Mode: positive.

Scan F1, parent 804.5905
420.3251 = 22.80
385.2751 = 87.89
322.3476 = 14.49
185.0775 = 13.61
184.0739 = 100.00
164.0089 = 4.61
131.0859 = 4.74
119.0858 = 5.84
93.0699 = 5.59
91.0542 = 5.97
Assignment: Composition C47H83NO7P+; not identified further. Likely class: Glycerophospholipids. (p = 1.00). tR 1367 s.
Peak formulas, by exact mass: 385.2751 = C25H37O3+; 322.3476 = C22H44N+; 184.0739 = C5H15NO4P+; 131.0859 = C10H11+; 119.0858 = C9H11+; 93.0699 = C7H9+; 91.0542 = C7H7+

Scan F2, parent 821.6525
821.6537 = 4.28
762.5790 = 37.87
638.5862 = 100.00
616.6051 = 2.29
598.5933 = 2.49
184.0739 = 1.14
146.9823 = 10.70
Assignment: C46H91N2NaO6P+; most likely C46H91N2O6P as [M+Na]+. No structure assigned. Likely class: Sphingolipids. (p = 0.99). tR 1377 s.
Peak formulas, by exact mass: 821.6537 = C46H91N2NaO6P+ (precursor); 762.5790 = C43H82NNaO6P+ loss of C3H9N; 146.9823 = C2H5NaO4P+

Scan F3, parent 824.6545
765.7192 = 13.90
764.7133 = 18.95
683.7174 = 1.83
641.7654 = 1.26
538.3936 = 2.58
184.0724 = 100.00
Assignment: [M+H]+ of PC O-40:4, C48H90NO7P (rule-based lipid annotation). Only the total of carbons and double bonds is known. tR 1379 s.
Peak formulas, by exact mass: 184.0724 = C9H12O4+•

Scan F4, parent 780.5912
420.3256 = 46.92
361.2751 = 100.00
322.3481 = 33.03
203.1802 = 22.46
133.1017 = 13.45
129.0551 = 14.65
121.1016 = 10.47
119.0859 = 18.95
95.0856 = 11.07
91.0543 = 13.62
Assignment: Composition C45H83NO7P+; not identified further. Likely class: Glycerophospholipids. (p = 1.00). tR 1381 s.
Peak formulas, by exact mass: 361.2751 = C23H37O3+; 322.3481 = C22H44N+; 203.1802 = C15H23+; 133.1017 = C10H13+; 129.0551 = C6H9O3+; 121.1016 = C9H13+; 119.0859 = C9H11+; 95.0856 = C7H11+; 91.0543 = C7H7+

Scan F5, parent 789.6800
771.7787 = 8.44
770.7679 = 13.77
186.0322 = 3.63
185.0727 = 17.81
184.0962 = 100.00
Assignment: Unknown. tR 1399 s.

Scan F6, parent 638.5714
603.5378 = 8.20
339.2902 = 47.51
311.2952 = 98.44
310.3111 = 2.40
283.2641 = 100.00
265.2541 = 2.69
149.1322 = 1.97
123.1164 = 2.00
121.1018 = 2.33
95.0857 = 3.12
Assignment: Head-group and chain ions give diacylglycerol: DG 18:1_18:1, C39H72O5, [M+NH4]+. Chain lengths come from the fragments; sn-positions and double-bond positions are open. tR 1400 s.
Peak formulas, by exact mass: 603.5378 = C39H71O4+ loss of H2O + NH3; 339.2902 = C21H39O3+; 311.2952 = C20H39O2+; 283.2641 = C18H35O2+

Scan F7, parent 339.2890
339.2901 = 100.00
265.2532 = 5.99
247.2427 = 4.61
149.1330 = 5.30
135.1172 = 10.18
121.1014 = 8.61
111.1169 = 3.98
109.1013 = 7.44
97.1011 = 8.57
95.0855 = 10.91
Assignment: Composition C21H39O3+; not identified further. (p = 1.00). tR 1402 s.
Peak formulas, by exact mass: 339.2901 = C21H39O3+ (precursor); 265.2532 = C18H33O+ loss of C3H6O2; 247.2427 = C18H31+ loss of C3H8O3; 149.1330 = C11H17+ loss of C10H22O3; 135.1172 = C10H15+; 121.1014 = C9H13+; 111.1169 = C8H15+; 109.1013 = C8H13+; 97.1011 = C7H13+; 95.0855 = C7H11+

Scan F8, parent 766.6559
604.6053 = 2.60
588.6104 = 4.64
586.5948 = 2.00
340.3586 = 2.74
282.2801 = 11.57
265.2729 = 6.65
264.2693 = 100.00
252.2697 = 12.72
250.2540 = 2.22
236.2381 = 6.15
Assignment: C46H88NO7+; most likely C46H89NO8 as [M+H-H2O]+. No structure assigned. Likely class: Sphingolipids. (p = 0.99). tR 1411 s.
Peak formulas, by exact mass: 588.6104 = C40H78NO+ loss of C6H10O6; 282.2801 = C18H36NO+; 264.2693 = C18H34N+; 252.2697 = C17H34N+; 236.2381 = C16H30N+

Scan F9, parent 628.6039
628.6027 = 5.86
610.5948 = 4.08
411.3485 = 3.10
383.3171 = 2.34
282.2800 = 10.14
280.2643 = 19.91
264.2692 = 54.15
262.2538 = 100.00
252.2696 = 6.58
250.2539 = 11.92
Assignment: [M+H-H2O]+ of Cer 42:3;O2, C42H79NO3 (rule-based lipid annotation). tR 1419 s.
Peak formulas, by exact mass: 628.6027 = C42H78NO2+ (precursor); 610.5948 = C42H76NO+ loss of H2O; 282.2800 = C18H36NO+; 280.2643 = C18H34NO+; 264.2692 = C18H34N+; 262.2538 = C18H32N+; 252.2696 = C17H34N+; 250.2539 = C17H32N+

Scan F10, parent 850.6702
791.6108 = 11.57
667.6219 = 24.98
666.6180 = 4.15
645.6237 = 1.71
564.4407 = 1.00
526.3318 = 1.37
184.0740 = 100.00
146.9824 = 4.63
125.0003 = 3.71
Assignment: Lipid PC O-42:5 (C50H92NO7P, [M+H]+); chains and positions are not fixed. (p = 0.95). tR 1429 s.
Peak formulas, by exact mass: 666.6180 = C45H80NO2+ loss of C5H13O5P; 184.0740 = C5H15NO4P+

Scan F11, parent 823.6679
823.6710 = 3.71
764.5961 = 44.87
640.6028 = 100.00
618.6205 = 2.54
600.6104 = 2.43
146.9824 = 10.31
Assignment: C46H93N2NaO6P+; most likely C46H93N2O6P as [M+Na]+. No structure assigned. (p = 0.92). tR 1432 s.
Peak formulas, by exact mass: 823.6710 = C46H93N2NaO6P+ (precursor); 764.5961 = C43H84NNaO6P+ loss of C3H9N; 146.9824 = C2H5NaO4P+

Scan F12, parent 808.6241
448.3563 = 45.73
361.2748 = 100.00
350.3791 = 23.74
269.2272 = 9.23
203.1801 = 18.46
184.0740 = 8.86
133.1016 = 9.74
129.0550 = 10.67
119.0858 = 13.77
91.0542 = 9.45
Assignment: Composition C47H87NO7P+; not identified further. Likely class: Glycerophospholipids. (p = 0.99). tR 1444 s.
Peak formulas, by exact mass: 448.3563 = C24H51NO4P+; 361.2748 = C23H37O3+; 350.3791 = C24H48N+; 269.2272 = C20H29+; 203.1801 = C15H23+; 184.0740 = C5H15NO4P+; 133.1016 = C10H13+; 129.0550 = C6H9O3+; 119.0858 = C9H11+; 91.0542 = C7H7+

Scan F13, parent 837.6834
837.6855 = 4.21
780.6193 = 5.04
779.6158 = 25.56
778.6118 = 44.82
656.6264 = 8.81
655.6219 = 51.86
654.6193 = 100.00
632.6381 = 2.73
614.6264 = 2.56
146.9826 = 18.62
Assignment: C47H95N2NaO6P+; most likely C47H95N2O6P as [M+Na]+. No structure assigned. Likely class: Sphingolipids. (p = 0.99). tR 1446 s.
Peak formulas, by exact mass: 837.6855 = C47H95N2NaO6P+ (precursor); 778.6118 = C44H86NNaO6P+ loss of C3H9N; 146.9826 = C2H5NaO4P+

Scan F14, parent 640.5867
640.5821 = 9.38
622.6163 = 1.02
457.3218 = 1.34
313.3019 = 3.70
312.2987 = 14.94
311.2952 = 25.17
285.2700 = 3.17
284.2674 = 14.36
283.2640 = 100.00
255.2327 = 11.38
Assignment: Best ion formula, uncertain: C39H78NO5+. tR 1456 s.
Peak formulas, by exact mass: 640.5821 = C39H78NO5+ (precursor); 311.2952 = C20H39O2+; 283.2640 = C18H35O2+; 255.2327 = C16H31O2+

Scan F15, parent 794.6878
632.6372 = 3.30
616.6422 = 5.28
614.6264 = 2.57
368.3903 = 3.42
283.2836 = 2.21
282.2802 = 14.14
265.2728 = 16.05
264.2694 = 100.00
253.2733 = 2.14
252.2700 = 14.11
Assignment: C48H92NO7+; most likely C48H93NO8 as [M+H-H2O]+. No structure assigned. Likely class: Sphingolipids. (p = 0.99). tR 1461 s.
Peak formulas, by exact mass: 616.6422 = C42H82NO+ loss of C6H10O6; 282.2802 = C18H36NO+; 264.2694 = C18H34N+; 252.2700 = C17H34N+

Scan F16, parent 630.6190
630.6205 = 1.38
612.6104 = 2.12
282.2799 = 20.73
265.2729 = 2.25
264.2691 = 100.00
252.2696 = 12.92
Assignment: Composition C42H80NO2+; not identified further. Likely class: Sphingolipids. (p = 1.00). tR 1465 s.
Peak formulas, by exact mass: 630.6205 = C42H80NO2+ (precursor); 282.2799 = C18H36NO+; 264.2691 = C18H34N+; 252.2696 = C17H34N+

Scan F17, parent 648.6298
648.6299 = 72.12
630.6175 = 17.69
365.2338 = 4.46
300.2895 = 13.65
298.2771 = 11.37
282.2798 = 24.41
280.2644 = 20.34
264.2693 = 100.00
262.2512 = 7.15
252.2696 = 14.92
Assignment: [M+H]+ of Cer 18:1;O2/24:1, C42H81NO3 (rule-based lipid annotation). Double-bond positions are not determined. tR 1466 s.
Peak formulas, by exact mass: 648.6299 = C42H82NO3+ (precursor); 630.6175 = C42H80NO2+ loss of H2O; 300.2895 = C18H38NO2+; 282.2798 = C18H36NO+; 280.2644 = C18H34NO+; 264.2693 = C18H34N+; 252.2696 = C17H34N+

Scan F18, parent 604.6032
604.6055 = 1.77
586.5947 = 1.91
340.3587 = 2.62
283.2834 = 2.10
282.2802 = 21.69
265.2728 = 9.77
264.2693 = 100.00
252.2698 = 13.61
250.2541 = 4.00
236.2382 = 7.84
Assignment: Head-group and chain ions give ceramide: Cer 18:1;O2/22:0, C40H79NO3, [M+H-H2O]+. tR 1467 s.
Peak formulas, by exact mass: 604.6055 = C40H78NO2+ (precursor); 282.2802 = C18H36NO+; 264.2693 = C18H34N+; 252.2698 = C17H34N+; 250.2541 = C17H32N+; 236.2382 = C16H30N+

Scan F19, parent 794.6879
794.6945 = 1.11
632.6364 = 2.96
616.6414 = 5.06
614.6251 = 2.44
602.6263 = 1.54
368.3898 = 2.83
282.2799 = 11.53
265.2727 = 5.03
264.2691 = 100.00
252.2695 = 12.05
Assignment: C48H92NO7+; most likely C48H93NO8 as [M+H-H2O]+. No structure assigned. (p = 0.99). tR 1470 s.
Peak formulas, by exact mass: 794.6945 = C48H92NO7+ (precursor); 616.6414 = C42H82NO+ loss of C6H10O6; 282.2799 = C18H36NO+; 264.2691 = C18H34N+; 252.2695 = C17H34N+

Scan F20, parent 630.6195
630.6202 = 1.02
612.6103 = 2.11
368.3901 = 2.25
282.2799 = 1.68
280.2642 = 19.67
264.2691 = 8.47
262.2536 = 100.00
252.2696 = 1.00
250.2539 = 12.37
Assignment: Composition C42H80NO2+; not identified further. Likely class: Fatty Acyls. (p = 1.00). tR 1477 s.
Peak formulas, by exact mass: 630.6202 = C42H80NO2+ (precursor); 280.2642 = C18H34NO+; 264.2691 = C18H34N+; 262.2536 = C18H32N+; 250.2539 = C17H32N+

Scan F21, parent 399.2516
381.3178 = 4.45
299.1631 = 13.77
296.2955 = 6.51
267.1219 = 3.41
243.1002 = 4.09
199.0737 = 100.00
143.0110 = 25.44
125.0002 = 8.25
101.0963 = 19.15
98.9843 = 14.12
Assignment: Level 3: C18H39O7P | [M+H]+ | Tri(butoxyethyl)phosphate or isomer | CCCCOCCOP(=O)(OCCOCCCC)OCCOCCCC. Compound class: Organic acids and derivatives > Organic phosphoric acids and derivatives. tR 1487 s.
Peak formulas, by exact mass: 299.1631 = C12H28O6P+ loss of C6H12O; 243.1002 = C8H20O6P+ loss of C10H20O; 199.0737 = C6H16O5P+; 143.0110 = C2H8O5P+; 125.0002 = C2H6O4P+

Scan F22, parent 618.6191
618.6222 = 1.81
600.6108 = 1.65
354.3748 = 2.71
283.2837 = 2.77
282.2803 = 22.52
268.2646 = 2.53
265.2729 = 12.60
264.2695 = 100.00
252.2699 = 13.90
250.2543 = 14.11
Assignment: Lipid: Cer 18:1;O2/23:0 (C41H81NO3, [M+H-H2O]+). Double-bond positions are not determined. tR 1492 s.
Peak formulas, by exact mass: 618.6222 = C41H80NO2+ (precursor); 282.2803 = C18H36NO+; 264.2695 = C18H34N+; 252.2699 = C17H34N+; 250.2543 = C17H32N+

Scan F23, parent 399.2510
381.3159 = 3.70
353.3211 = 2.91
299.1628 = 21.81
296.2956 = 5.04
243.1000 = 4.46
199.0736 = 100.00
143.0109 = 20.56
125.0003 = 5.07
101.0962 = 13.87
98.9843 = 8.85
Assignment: [M+H]+ of C18H39O7P. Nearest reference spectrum Tri(butoxyethyl)phosphate, CCCCOCCOP(=O)(OCCOCCCC)OCCOCCCC; the fit is partial, so an isomer is as likely. tR 1500 s.
Peak formulas, by exact mass: 299.1628 = C12H28O6P+ loss of C6H12O; 243.1000 = C8H20O6P+ loss of C10H20O; 199.0736 = C6H16O5P+; 143.0109 = C2H8O5P+; 125.0003 = C2H6O4P+; 101.0962 = C6H13O+; 98.9843 = H4O4P+

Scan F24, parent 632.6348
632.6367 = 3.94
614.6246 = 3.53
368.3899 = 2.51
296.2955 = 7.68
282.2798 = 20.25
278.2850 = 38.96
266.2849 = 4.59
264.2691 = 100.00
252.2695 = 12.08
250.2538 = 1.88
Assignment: Lipid: Cer 42:1;O2 (C42H83NO3, [M+H-H2O]+). tR 1510 s.
Peak formulas, by exact mass: 632.6367 = C42H82NO2+ (precursor); 296.2955 = C19H38NO+; 282.2798 = C18H36NO+; 278.2850 = C19H36N+; 266.2849 = C18H36N+; 264.2691 = C18H34N+; 252.2695 = C17H34N+

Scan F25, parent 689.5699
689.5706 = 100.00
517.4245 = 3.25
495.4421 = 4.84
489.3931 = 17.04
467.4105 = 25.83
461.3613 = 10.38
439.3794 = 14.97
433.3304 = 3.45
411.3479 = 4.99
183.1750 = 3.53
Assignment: Best ion formula, uncertain: C41H78NaO6+. tR 1513 s.
Peak formulas, by exact mass: 689.5706 = C41H78NaO6+ (precursor); 517.4245 = C31H58NaO4+ loss of C10H20O2; 489.3931 = C29H54NaO4+; 461.3613 = C27H50NaO4+; 439.3794 = C27H51O4+; 433.3304 = C25H46NaO4+; 411.3479 = C25H47O4+; 183.1750 = C12H23O+

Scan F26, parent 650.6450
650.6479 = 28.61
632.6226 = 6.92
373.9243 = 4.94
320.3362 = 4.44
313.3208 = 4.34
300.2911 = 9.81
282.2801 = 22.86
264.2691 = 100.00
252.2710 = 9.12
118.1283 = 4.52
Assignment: Head-group and chain ions give ceramide: Cer 18:1;O2/24:0, C42H83NO3, [M+H]+. tR 1516 s.
Peak formulas, by exact mass: 650.6479 = C42H84NO3+ (precursor); 300.2911 = C18H38NO2+; 282.2801 = C18H36NO+; 264.2691 = C18H34N+

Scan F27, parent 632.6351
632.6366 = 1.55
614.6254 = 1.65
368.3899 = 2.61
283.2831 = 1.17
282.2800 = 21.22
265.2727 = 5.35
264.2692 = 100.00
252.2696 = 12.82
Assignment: ceramide; Cer 18:1;O2/24:0; C42H83NO3; [M+H-H2O]+. Double-bond positions are not determined. tR 1519 s.
Peak formulas, by exact mass: 632.6366 = C42H82NO2+ (precursor); 282.2800 = C18H36NO+; 264.2692 = C18H34N+; 252.2696 = C17H34N+

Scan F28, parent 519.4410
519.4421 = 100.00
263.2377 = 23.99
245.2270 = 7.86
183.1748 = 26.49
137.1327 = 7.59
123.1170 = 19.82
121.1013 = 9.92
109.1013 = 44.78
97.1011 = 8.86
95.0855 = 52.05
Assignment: Composition C33H59O4+; not identified further. Likely class: Glycerolipids. (p = 0.94). tR 1522 s.
Peak formulas, by exact mass: 519.4421 = C33H59O4+ (precursor); 263.2377 = C18H31O+; 245.2270 = C18H29+; 183.1748 = C12H23O+; 137.1327 = C10H17+; 123.1170 = C9H15+; 121.1013 = C9H13+; 109.1013 = C8H13+; 97.1011 = C7H13+; 95.0855 = C7H11+

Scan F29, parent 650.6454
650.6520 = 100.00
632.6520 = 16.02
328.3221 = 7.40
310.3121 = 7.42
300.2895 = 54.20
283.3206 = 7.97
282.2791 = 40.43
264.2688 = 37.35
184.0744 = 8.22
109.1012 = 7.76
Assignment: Fragments are those of a ceramide. Mass fits Cer 18:1;O2/24:0, C42H83NO3, as [M+H]+. tR 1525 s.
Peak formulas, by exact mass: 650.6520 = C42H84NO3+ (precursor); 328.3221 = C20H42NO2+; 310.3121 = C20H40NO+; 300.2895 = C18H38NO2+; 282.2791 = C18H36NO+; 264.2688 = C18H34N+; 109.1012 = C8H13+

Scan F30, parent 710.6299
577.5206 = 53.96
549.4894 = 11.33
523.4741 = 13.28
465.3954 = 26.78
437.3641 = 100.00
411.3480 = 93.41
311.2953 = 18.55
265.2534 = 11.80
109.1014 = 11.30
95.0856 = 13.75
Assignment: Lipid: TG 40:1 (C43H80O6, [M+NH4]+). tR 1526 s.
Peak formulas, by exact mass: 577.5206 = C37H69O4+ loss of C6H15NO2; 549.4894 = C35H65O4+ loss of C8H19NO2; 523.4741 = C33H63O4+ loss of C10H21NO2; 465.3954 = C29H53O4+; 437.3641 = C27H49O4+; 411.3480 = C25H47O4+; 311.2953 = C20H39O2+; 265.2534 = C18H33O+; 109.1014 = C8H13+; 95.0856 = C7H11+

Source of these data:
Mass spectrometer: LTQ Velos ETD
Method: LC-MS/MS lipidomics, positive mode
Run type: pooled QC
Dataset: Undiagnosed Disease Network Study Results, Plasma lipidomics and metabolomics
